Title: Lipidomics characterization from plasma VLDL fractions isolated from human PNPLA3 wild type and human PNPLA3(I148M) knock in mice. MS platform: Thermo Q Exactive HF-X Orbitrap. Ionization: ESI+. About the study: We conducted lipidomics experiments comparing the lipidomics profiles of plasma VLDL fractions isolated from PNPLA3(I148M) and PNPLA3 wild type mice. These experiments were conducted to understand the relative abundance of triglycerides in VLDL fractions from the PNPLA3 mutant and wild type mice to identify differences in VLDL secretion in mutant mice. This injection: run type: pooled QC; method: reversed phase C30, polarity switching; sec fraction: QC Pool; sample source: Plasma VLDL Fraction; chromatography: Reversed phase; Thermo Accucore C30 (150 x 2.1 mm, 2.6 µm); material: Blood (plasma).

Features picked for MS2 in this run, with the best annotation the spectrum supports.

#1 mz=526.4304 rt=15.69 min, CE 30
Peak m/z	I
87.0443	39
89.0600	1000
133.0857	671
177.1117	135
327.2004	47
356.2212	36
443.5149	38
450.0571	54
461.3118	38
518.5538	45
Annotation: C27H60NO8+; most likely C27H56O8 as [M+NH4]+. No structure assigned. Class: Organooxygen compounds. (p = 0.96).
Ranked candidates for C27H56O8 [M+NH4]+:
  CCCCCCCCCCCCCOCCOCCOCCOCCOCCOCCOCCO 19%
  CCCCCCCCCCCC(C)OCCOCCOCCOCCOCCOCCOCCO (in silico) 10%
  other 71%

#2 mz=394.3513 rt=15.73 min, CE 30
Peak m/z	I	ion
60.9094	80
62.0241	75
86.0075	101
89.0600	1000
107.0703	108	C4H11O3+
133.0857	682
177.1116	126
195.1222	739	C8H19O5+
211.2711	229
236.8970	96
Annotation: C21H48NO5+; most likely C21H44O5 as [M+NH4]+. No structure assigned. Class: Organooxygen compounds. (p = 0.96).
Ranked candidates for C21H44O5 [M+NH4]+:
  2-[2-[2-(2-tridecoxyethoxy)ethoxy]ethoxy]ethanol, CCCCCCCCCCCCCOCCOCCOCCOCCO 9%
  2-[2-[2-(2-tridecan-7-yloxyethoxy)ethoxy]ethoxy]ethanol, CCCCCCC(CCCCCC)OCCOCCOCCOCCO 6%
  CCCCCCCCCCCC(C)OCCOCCOCCOCCO (in silico) 4%
  other 81%

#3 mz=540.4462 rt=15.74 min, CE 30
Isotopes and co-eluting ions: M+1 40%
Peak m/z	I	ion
89.0601	1000
133.0857	775
177.1120	117
256.2632	233	C16H34NO+
283.2643	71	C18H35O2+
284.2938	81
311.2940	211
500.4799	67
532.2924	69
540.4477	113	C28H62NO8+ precursor
Annotation: The ion is C28H62NO8+. Class: Organooxygen compounds. (p = 0.97)

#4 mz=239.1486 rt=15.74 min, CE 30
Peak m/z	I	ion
59.0498	217	C3H7O+
89.0601	1000	C4H9O2+
105.0336	277	C7H5O+
133.0859	233	C6H13O3+
139.1135	53
161.8542	62
163.0752	286
212.7678	271
221.0840	194
Annotation: C10H23O6+; most likely C10H22O6 as [M+H]+. No structure assigned. Class: Organooxygen compounds. (p = 0.96).
Ranked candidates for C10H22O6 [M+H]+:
  pentaethylene glycol, OCCOCCOCCOCCOCCO 30%
  other 70%

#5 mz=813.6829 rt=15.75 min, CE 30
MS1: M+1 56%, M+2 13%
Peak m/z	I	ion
86.0968	55	C5H12N+
184.0729	1000	C5H15NO4P+
Annotation: [M+H]+ of SM 42:2;O2, C47H93N2O6P. (p = 0.98)

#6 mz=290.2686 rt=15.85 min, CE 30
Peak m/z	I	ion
58.0658	117	C3H8N+
98.0608	59	C5H8NO+
122.0813	83	C4H12NO3+
138.9196	52
191.1246	60
224.7911	59
242.2474	295	C15H32NO+ loss of CH4O2
266.9988	80
272.2570	67
290.2683	1000	C16H36NO3+ precursor
Annotation: The ion is C16H36NO3+. (p = 1.00).
Ranked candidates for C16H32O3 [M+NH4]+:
  hydroxyhexadecanoate, CCCCCCCCCCCCCCC(O)C(=O)O 13%
  other 87%

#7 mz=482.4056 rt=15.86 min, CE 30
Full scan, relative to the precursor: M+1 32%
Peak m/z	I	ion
89.0601	1000
97.0763	62
133.0858	632
136.8819	40
177.1120	143
239.1491	51	C10H23O6+
255.8451	43
283.1745	51	C12H27O7+
380.2563	47
465.9388	42
Annotation: C25H56NO7+; most likely C25H52O7 as [M+NH4]+. No structure assigned. Class: Organooxygen compounds. (p = 0.91).
Ranked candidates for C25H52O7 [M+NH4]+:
  CCCCCCCCCCCCCOCCOCCOCCOCCOCCOCCO 28%
  CCCCCCCCCCCC(C)OCCOCCOCCOCCOCCOCCO (in silico) 6%
  other 66%

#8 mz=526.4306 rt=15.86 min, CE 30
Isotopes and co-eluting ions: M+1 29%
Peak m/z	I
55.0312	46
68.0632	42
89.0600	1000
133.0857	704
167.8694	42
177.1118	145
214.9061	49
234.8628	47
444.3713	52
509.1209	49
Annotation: C27H60NO8+; most likely C27H56O8 as [M+NH4]+. No structure assigned. Class: Organooxygen compounds. (p = 0.94).
Ranked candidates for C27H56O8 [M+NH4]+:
  CCCCCCCCCCCCCOCCOCCOCCOCCOCCOCCOCCO 19%
  CCCCCCCCCCCC(C)OCCOCCOCCOCCOCCOCCOCCO (in silico) 10%
  other 71%

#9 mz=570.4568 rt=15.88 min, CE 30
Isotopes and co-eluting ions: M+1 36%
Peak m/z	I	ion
85.1014	42	C6H13+
89.0601	1000	C4H9O2+
130.9590	37
133.0857	709	C6H13O3+
177.1120	155	C8H17O4+
289.9835	48
384.2234	55
504.5417	46
545.8793	44
566.3558	44
Annotation: C29H64NO9+; most likely C29H60O9 as [M+NH4]+. No structure assigned. Class: Organooxygen compounds. (p = 0.93).
Ranked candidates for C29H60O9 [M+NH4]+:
  CCCCCCCCCCCC(C)OCCOCCOCCOCCOCCOCCOCCOCCO 26%
  CCCCCCCCCCCCCOCCOCCOCCOCCOCCOCCOCCOCCO 14%
  CCCCCCCCCCC(CC)OCCOCCOCCOCCOCCOCCOCCOCCO (in silico) 4%
  CCCCCCC(CCCCCC)OCCOCCOCCOCCOCCOCCOCCOCCO (in silico) 3%
  other 53%

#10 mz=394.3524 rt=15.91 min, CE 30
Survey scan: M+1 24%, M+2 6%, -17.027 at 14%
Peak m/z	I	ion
89.0601	1000
95.9909	104
133.0858	589
177.1120	126
193.8009	109
195.1226	600	C8H19O5+
211.0498	510
211.0626	650
299.2743	106
Annotation: C21H48NO5+; most likely C21H44O5 as [M+NH4]+. No structure assigned. Class: Organooxygen compounds. (p = 0.91).
Ranked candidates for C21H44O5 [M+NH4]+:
  2-[2-[2-(2-tridecoxyethoxy)ethoxy]ethoxy]ethanol, CCCCCCCCCCCCCOCCOCCOCCOCCO 8%
  2-[2-[2-(2-tridecan-7-yloxyethoxy)ethoxy]ethoxy]ethanol, CCCCCCC(CCCCCC)OCCOCCOCCOCCO 6%
  CCCCCCCCCCCC(C)OCCOCCOCCOCCO (in silico) 4%
  other 82%

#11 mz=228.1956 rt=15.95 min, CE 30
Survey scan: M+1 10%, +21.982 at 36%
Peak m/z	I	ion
81.0703	397	C6H9+
83.0859	567	C6H11+
84.9601	265
95.0858	1000	C7H11+
97.1014	332	C7H13+
109.1011	651	C8H13+
146.0381	470
175.1478	737	C13H19+ loss of 2 H2O + NH3
210.7914	474
210.8042	338
Annotation: The ion is C13H26NO2+. Class: Fatty Acyls. (p = 1.00)

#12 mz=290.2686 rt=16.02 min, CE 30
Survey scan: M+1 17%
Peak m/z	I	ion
57.0705	63	C4H9+
58.0657	62	C3H8N+
74.0605	50	C3H8NO+
122.0810	101	C4H12NO3+
162.9749	54
218.9420	48
242.2473	301	C15H32NO+ loss of CH4O2
257.9473	48
268.2948	48
290.2683	1000	C16H36NO3+ precursor
Annotation: The ion is C16H36NO3+. (p = 0.99)

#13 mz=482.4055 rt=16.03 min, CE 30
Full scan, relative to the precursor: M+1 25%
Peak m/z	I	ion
89.0600	1000
91.0760	48	C4H11O2+
97.0763	102
133.0858	750
177.1119	135
195.1219	56
283.1739	106
345.4020	51
379.7781	58
385.9639	54
Annotation: C25H56NO7+; most likely C25H52O7 as [M+NH4]+. No structure assigned. Class: Organooxygen compounds. (p = 0.90).
Ranked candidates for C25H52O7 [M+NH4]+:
  CCCCCCCCCCCCCOCCOCCOCCOCCOCCOCCO 28%
  CCCCCCCCCCCC(C)OCCOCCOCCOCCOCCOCCO (in silico) 6%
  other 66%

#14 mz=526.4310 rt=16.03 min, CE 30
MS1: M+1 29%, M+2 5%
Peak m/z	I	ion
53.9866	52
87.0445	69	C4H7O2+
89.0601	1000
133.0857	795
161.8634	62
177.1122	150
193.1135	49
242.2057	51
252.0584	51
291.6960	55
Annotation: C27H60NO8+; most likely C27H56O8 as [M+NH4]+. No structure assigned. Class: Organooxygen compounds. (p = 0.94).
Ranked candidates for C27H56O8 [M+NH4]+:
  CCCCCCCCCCCCCOCCOCCOCCOCCOCCOCCOCCO 19%
  CCCCCCCCCCCC(C)OCCOCCOCCOCCOCCOCCOCCO (in silico) 10%
  other 71%

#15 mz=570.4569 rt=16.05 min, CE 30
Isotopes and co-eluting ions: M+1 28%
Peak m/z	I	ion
81.0703	46	C6H9+
89.0600	1000	C4H9O2+
133.0858	721	C6H13O3+
164.1313	46
177.1120	143	C8H17O4+
234.7712	47
275.8265	53
289.7255	44
420.3494	52
478.9136	46
Annotation: C29H64NO9+; most likely C29H60O9 as [M+NH4]+. No structure assigned. Class: Organooxygen compounds. (p = 0.92).
Ranked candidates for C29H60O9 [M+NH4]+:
  CCCCCCCCCCCC(C)OCCOCCOCCOCCOCCOCCOCCOCCO 26%
  CCCCCCCCCCCCCOCCOCCOCCOCCOCCOCCOCCOCCO 14%
  CCCCCCCCCCC(CC)OCCOCCOCCOCCOCCOCCOCCOCCO (in silico) 4%
  CCCCCCC(CCCCCC)OCCOCCOCCOCCOCCOCCOCCOCCO (in silico) 3%
  other 53%

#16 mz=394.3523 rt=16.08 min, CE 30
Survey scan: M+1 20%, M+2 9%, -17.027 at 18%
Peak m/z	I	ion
62.9632	72
65.9347	74
89.0600	1000
118.9950	82
128.9004	90
133.0858	486
151.0965	132	C6H15O4+
177.1118	83
195.1225	531	C8H19O5+
255.8489	85
Annotation: C21H48NO5+; most likely C21H44O5 as [M+NH4]+. No structure assigned. Class: Organooxygen compounds. (p = 0.96).
Ranked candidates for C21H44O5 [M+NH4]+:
  2-[2-[2-(2-tridecoxyethoxy)ethoxy]ethoxy]ethanol, CCCCCCCCCCCCCOCCOCCOCCOCCO 9%
  2-[2-[2-(2-tridecan-7-yloxyethoxy)ethoxy]ethoxy]ethanol, CCCCCCC(CCCCCC)OCCOCCOCCOCCO 6%
  CCCCCCCCCCCC(C)OCCOCCOCCOCCO (in silico) 4%
  other 81%

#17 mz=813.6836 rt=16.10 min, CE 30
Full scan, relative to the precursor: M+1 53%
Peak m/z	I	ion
86.0968	45	C5H12N+
184.0730	1000	C5H15NO4P+
Annotation: Fragments are those of a sphingomyelin. Mass fits SM 42:2;O2, C47H93N2O6P, as [M+H]+. Sum composition; the individual chains are not resolved.

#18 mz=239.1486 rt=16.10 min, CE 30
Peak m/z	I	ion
59.0498	333	C3H7O+
67.9326	48
70.0696	60
89.0601	1000	C4H9O2+
105.0337	406	C7H5O+
117.0575	50
133.0858	321	C6H13O3+
163.0752	442
213.7572	64
214.2697	88
Annotation: The ion is C10H23O6+. May be an in-source fragment. (p = 0.97)

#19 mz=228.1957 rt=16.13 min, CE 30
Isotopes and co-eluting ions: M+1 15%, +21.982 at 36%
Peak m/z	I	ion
81.0703	444	C6H9+
83.0860	582	C6H11+
84.9601	243
95.0858	923	C7H11+
97.1015	311	C7H13+
109.1014	627	C8H13+
133.1011	233	C10H13+ loss of C3H13NO2
146.0381	312
175.1479	1000	C13H19+ loss of 2 H2O + NH3
210.7949	757
Annotation: The ion is C13H26NO2+. (p = 1.00)

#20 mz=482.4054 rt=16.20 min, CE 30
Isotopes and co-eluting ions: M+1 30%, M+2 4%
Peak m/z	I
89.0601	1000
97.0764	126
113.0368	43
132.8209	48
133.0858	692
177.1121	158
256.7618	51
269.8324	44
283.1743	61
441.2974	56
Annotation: C25H56NO7+; most likely C25H52O7 as [M+NH4]+. No structure assigned. Class: Organooxygen compounds. (p = 0.91).
Ranked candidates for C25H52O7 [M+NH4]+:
  CCCCCCCCCCCCCOCCOCCOCCOCCOCCOCCO 28%
  CCCCCCCCCCCC(C)OCCOCCOCCOCCOCCOCCO (in silico) 6%
  other 66%

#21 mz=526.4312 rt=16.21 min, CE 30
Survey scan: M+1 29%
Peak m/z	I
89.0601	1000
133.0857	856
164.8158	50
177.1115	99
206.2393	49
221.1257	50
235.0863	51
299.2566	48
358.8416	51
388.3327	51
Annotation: C27H60NO8+; most likely C27H56O8 as [M+NH4]+. No structure assigned. Class: Organooxygen compounds. (p = 0.93).
Ranked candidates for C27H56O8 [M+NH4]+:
  CCCCCCCCCCCCCOCCOCCOCCOCCOCCOCCOCCO 19%
  CCCCCCCCCCCC(C)OCCOCCOCCOCCOCCOCCOCCO (in silico) 10%
  other 71%

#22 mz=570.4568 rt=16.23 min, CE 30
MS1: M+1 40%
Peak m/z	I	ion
56.9323	41
89.0600	1000	C4H9O2+
131.0704	47	C6H11O3+
133.0856	676	C6H13O3+
177.1122	127	C8H17O4+
297.7960	44
321.2093	39
330.2412	40
420.4279	41
517.1420	38
Annotation: C29H64NO9+; most likely C29H60O9 as [M+NH4]+. No structure assigned. Class: Organooxygen compounds. (p = 0.93).
Ranked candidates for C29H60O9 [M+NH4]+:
  CCCCCCCCCCCC(C)OCCOCCOCCOCCOCCOCCOCCOCCO 26%
  CCCCCCCCCCCCCOCCOCCOCCOCCOCCOCCOCCOCCO 14%
  CCCCCCCCCCC(CC)OCCOCCOCCOCCOCCOCCOCCOCCO (in silico) 4%
  CCCCCCC(CCCCCC)OCCOCCOCCOCCOCCOCCOCCOCCO (in silico) 3%
  other 53%

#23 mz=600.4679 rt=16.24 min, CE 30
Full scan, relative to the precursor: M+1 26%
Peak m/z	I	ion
60.9242	90
71.0857	84	C5H11+
89.0600	1000	C4H9O2+
133.0859	570	C6H13O3+
169.0671	110
177.1118	157	C8H17O4+
287.7284	88
290.0955	94
291.9394	112
475.1328	96
Annotation: Polidocanol, CCCCCCCCCCCCOCCOCCOCCOCCOCCOCCOCCOCCOCCO or a close isomer (C30H62O10, [M+NH4]+). Class: Organooxygen compounds. (p = 0.97).
Ranked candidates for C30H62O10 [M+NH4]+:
  Polidocanol, CCCCCCCCCCCCOCCOCCOCCOCCOCCOCCOCCOCCOCCO 97%
  other 3%

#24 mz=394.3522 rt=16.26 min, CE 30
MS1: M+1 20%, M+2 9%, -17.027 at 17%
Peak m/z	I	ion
66.9276	109
89.0600	1000
133.0855	688
134.9417	102
195.1226	610	C8H19O5+
197.1204	116
279.0746	122
Annotation: C21H48NO5+; most likely C21H44O5 as [M+NH4]+. No structure assigned. Class: Organooxygen compounds. (p = 0.95).
Ranked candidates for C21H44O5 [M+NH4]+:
  2-[2-[2-(2-tridecoxyethoxy)ethoxy]ethoxy]ethanol, CCCCCCCCCCCCCOCCOCCOCCOCCO 9%
  2-[2-[2-(2-tridecan-7-yloxyethoxy)ethoxy]ethoxy]ethanol, CCCCCCC(CCCCCC)OCCOCCOCCOCCO 6%
  CCCCCCCCCCCC(C)OCCOCCOCCOCCO (in silico) 4%
  other 81%

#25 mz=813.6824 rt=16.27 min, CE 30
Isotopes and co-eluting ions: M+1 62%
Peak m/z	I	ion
86.0968	50	C5H12N+
124.9997	22
184.0730	1000	C5H15NO4P+
Annotation: Level 3: SM 42:2;O2 | C47H93N2O6P | [M+H]+.

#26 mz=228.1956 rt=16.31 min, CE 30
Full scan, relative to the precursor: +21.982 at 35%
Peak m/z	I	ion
67.0547	324	C5H7+
81.0702	451	C6H9+
83.0858	708	C6H11+
95.0858	1000	C7H11+
97.1015	394	C7H13+
109.1013	966	C8H13+
133.1011	399	C10H13+ loss of C3H13NO2
146.0377	623
175.1478	934	C13H19+ loss of 2 H2O + NH3
193.1583	340	C13H21O+ loss of H2O + NH3
Annotation: The ion is C13H26NO2+. Class: Fatty Acyls. (p = 1.00)

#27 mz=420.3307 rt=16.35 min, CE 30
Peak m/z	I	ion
57.0704	75	C4H9+
71.0861	59	C5H11+
90.9770	57
105.0699	65	C8H9+
169.1302	53
171.1376	1000	C10H19O2+
176.9816	59
206.9438	63
299.0013	63
Annotation: C22H46NO6+; most likely C22H42O6 as [M+NH4]+. No structure assigned. (p = 0.92).
Ranked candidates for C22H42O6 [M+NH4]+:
  Triethylene glycol bis(2-ethylhexanoate), CCCCC(CC)C(=O)OCCOCCOCCOC(=O)C(CC)CCCC 22%
  other 78%

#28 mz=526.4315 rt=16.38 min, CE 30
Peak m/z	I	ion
87.0443	70	C4H7O2+
89.0601	1000
98.1274	60
133.0857	839
177.1115	142
210.0981	784	C7H16NO6+
218.8545	55
305.9038	57
327.2000	70
460.2626	47
Annotation: The ion is C27H60NO8+. Class: Organooxygen compounds. (p = 0.99)

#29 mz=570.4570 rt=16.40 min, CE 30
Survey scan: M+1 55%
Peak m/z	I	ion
89.0600	1000	C4H9O2+
133.0856	657	C6H13O3+
154.8460	43
161.8845	55
177.1120	104	C8H17O4+
307.1353	48
330.0644	52
434.0677	55
541.7537	46
558.9852	53
Annotation: C29H64NO9+; most likely C29H60O9 as [M+NH4]+. No structure assigned. Class: Organooxygen compounds. (p = 0.92).
Ranked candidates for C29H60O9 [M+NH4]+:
  CCCCCCCCCCCC(C)OCCOCCOCCOCCOCCOCCOCCOCCO 26%
  CCCCCCCCCCCCCOCCOCCOCCOCCOCCOCCOCCOCCO 14%
  CCCCCCCCCCC(CC)OCCOCCOCCOCCOCCOCCOCCOCCO (in silico) 4%
  CCCCCCC(CCCCCC)OCCOCCOCCOCCOCCOCCOCCOCCO (in silico) 3%
  other 53%

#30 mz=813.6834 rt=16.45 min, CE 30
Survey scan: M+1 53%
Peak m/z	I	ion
86.0968	58	C5H12N+
184.0729	1000	C5H15NO4P+
209.9965	39
210.0086	127	C9H7O4P+•
Annotation: Level 3: SM 42:2;O2 | C47H93N2O6P | [M+H]+.
